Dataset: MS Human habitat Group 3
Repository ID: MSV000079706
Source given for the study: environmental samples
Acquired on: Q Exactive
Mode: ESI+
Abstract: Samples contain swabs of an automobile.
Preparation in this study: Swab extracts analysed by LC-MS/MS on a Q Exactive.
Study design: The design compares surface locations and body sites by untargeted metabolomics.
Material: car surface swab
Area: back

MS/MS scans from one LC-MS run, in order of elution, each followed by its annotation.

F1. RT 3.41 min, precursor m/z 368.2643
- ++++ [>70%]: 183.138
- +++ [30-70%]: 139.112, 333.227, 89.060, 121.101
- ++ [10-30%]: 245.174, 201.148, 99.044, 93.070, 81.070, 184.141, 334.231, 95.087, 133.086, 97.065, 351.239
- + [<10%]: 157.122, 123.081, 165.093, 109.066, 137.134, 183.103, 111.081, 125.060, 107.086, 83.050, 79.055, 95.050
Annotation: Likely formula C17H34O7 ([M+NH4]+, ion C17H38NO7+).
Assigned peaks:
- 351.239 C17H35O7+ (NH3 lost)
- 333.227 C17H33O6+ (H2O + NH3 lost)
- 201.148 C11H21O3+ (C6H17NO4 lost)
- 183.138 C11H19O2+ (C6H19NO5 lost)
- 157.122 C9H17O2+
- 139.112 C9H15O+
- 125.060 C7H9O2+
- 121.101 C9H13+
- 111.081 C7H11O+
- 107.086 C8H11+
- 99.044 C5H7O2+
- 97.065 C6H9O+
- 95.050 C6H7O+
- 93.070 C7H9+
- 89.060 C4H9O2+
- 83.050 C5H7O+
- 81.070 C6H9+
- 79.055 C6H7+

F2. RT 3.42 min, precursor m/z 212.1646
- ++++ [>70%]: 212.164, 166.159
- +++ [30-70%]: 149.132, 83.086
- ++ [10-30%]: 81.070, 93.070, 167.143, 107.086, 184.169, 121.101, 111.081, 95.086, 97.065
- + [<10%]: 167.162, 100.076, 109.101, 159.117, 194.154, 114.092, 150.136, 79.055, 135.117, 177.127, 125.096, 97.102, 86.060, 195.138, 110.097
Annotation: Composition C12H22NO2+; not identified further.
Assigned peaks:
- 212.164 precursor
- 195.138 C12H19O2+ (NH3 lost)
- 194.154 C12H20NO+ (H2O lost)
- 184.169 C11H22NO+ (CO lost)
- 177.127 C12H17O+ (H2O + NH3 lost)
- 167.143 C11H19O+ (CH3NO lost)
- 166.159 C11H20N+ (CH2O2 lost)
- 159.117 C12H15+ (2 H2O + NH3 lost)
- 149.132 C11H17+ (CH5NO2 lost)
- 135.117 C10H15+ (C2H7NO2 lost)
- 121.101 C9H13+ (C3H9NO2 lost)
- 114.092 C6H12NO+ (C6H10O lost)
- 111.081 C7H11O+ (C5H11NO lost)
- 110.097 C7H12N+ (C5H10O2 lost)
- 109.101 C8H13+ (C4H9NO2 lost)
- 107.086 C8H11+ (C4H11NO2 lost)
- 100.076 C5H10NO+ (C7H12O lost)
- 97.102 C7H13+ (C5H9NO2 lost)
- 97.065 C6H9O+ (C6H13NO lost)
- 95.086 C7H11+ (C5H11NO2 lost)
- 93.070 C7H9+ (C5H13NO2 lost)
- 86.060 C4H8NO+ (C8H14O lost)
- 83.086 C6H11+ (C6H11NO2 lost)
- 81.070 C6H9+ (C6H13NO2 lost)
- 79.055 C6H7+ (C6H15NO2 lost)

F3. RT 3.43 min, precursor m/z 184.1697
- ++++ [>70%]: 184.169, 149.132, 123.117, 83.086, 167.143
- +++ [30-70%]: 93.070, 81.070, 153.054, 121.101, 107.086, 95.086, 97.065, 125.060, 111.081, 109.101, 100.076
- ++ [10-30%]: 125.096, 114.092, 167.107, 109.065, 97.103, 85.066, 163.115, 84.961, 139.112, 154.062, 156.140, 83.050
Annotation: Composition C11H22NO+; not identified further.
Assigned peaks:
- 184.169 precursor
- 167.143 C11H19O+ (NH3 lost)
- 149.132 C11H17+ (H2O + NH3 lost)
- 139.112 C9H15O+ (C2H7N lost)
- 123.117 C9H15+ (C2H7NO lost)
- 121.101 C9H13+ (C2H9NO lost)
- 114.092 C6H12NO+ (C5H10 lost)
- 111.081 C7H11O+ (C4H11N lost)
- 109.101 C8H13+ (C3H9NO lost)
- 107.086 C8H11+ (C3H11NO lost)
- 100.076 C5H10NO+ (C6H12 lost)
- 97.065 C6H9O+ (C5H13N lost)
- 95.086 C7H11+ (C4H11NO lost)
- 93.070 C7H9+ (C4H13NO lost)
- 83.086 C6H11+ (C5H11NO lost)
- 83.050 C5H7O+ (C6H15N lost)
- 81.070 C6H9+ (C5H13NO lost)

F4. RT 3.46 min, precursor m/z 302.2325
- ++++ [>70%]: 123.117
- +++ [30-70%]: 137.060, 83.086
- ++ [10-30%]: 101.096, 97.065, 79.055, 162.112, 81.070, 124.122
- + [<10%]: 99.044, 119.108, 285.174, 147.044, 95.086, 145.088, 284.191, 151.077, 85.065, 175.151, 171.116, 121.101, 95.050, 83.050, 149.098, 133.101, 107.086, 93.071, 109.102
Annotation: Composition C16H32NO4+; not identified further.
Assigned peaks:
- 162.112 C7H16NO3+ (C9H16O lost)
- 137.060 C8H9O2+ (C8H23NO2 lost)
- 123.117 C9H15+ (C7H17NO4 lost)
- 121.101 C9H13+ (C7H19NO4 lost)
- 109.102 C8H13+ (C8H19NO4 lost)
- 107.086 C8H11+ (C8H21NO4 lost)
- 101.096 C6H13O+
- 99.044 C5H7O2+
- 97.065 C6H9O+
- 95.086 C7H11+
- 95.050 C6H7O+
- 85.065 C5H9O+
- 83.086 C6H11+
- 81.070 C6H9+
- 79.055 C6H7+

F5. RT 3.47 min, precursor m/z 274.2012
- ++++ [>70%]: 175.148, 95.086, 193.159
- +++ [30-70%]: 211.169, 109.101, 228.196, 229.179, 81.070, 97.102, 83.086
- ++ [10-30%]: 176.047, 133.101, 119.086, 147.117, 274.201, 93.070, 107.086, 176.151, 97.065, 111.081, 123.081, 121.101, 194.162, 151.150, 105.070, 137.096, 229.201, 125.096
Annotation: Composition C14H28NO4+; not identified further.
Assigned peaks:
- 274.201 precursor
- 229.179 C13H25O3+ (CH3NO lost)
- 228.196 C13H26NO2+ (CH2O2 lost)
- 211.169 C13H23O2+ (CH5NO2 lost)
- 193.159 C13H21O+ (CH7NO3 lost)
- 175.148 C13H19+ (CH9NO4 lost)
- 147.117 C11H15+ (C3H13NO4 lost)
- 137.096 C9H13O+ (C5H15NO3 lost)
- 121.101 C9H13+ (C5H15NO4 lost)
- 119.086 C9H11+ (C5H17NO4 lost)
- 111.081 C7H11O+ (C7H17NO3 lost)
- 109.101 C8H13+ (C6H15NO4 lost)
- 107.086 C8H11+ (C6H17NO4 lost)
- 105.070 C8H9+ (C6H19NO4 lost)
- 97.102 C7H13+ (C7H15NO4 lost)
- 97.065 C6H9O+ (C8H19NO3 lost)
- 95.086 C7H11+ (C7H17NO4 lost)
- 93.070 C7H9+ (C7H19NO4 lost)
- 83.086 C6H11+ (C8H17NO4 lost)
- 81.070 C6H9+ (C8H19NO4 lost)
